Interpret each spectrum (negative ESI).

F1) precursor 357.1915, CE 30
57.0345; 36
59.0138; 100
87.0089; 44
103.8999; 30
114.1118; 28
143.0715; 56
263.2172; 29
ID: Composition C18H29O7-; not identified further. Elutes at 890 s.
Annotated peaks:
  143.0715: C7H11O3-
  87.0089: C3H3O3-
  59.0138: C2H3O2-
  57.0345: C3H5O-

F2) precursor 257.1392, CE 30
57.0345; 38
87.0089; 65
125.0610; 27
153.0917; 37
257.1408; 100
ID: Composition C13H21O5-; not identified further. Elutes at 890 s.
Annotated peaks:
  257.1408: C13H21O5- (precursor)
  153.0917: C9H13O2-
  125.0610: C7H9O2-
  87.0089: C3H3O3-
  57.0345: C3H5O-

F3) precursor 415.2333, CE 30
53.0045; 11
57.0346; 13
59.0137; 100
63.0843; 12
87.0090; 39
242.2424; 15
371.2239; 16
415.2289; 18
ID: Composition C21H35O8-; not identified further. Elutes at 890 s.
Annotated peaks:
  415.2289: C21H35O8- (precursor)
  87.0090: C3H3O3-
  59.0137: C2H3O2-
  57.0346: C3H5O-

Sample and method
Organism or sample type: Caenorhabditis elegans
MS platform: Thermo Orbitrap ID-X Tribrid
Preparation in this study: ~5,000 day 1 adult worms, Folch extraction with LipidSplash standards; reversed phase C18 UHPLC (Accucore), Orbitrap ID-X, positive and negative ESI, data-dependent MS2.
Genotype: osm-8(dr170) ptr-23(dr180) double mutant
Medium: NGM plates with OP50, 51 mM NaCl
Material: whole worms (day 1 adults)
Time: day 1 adult
Method: negative mode lipidomics, C18
Dataset: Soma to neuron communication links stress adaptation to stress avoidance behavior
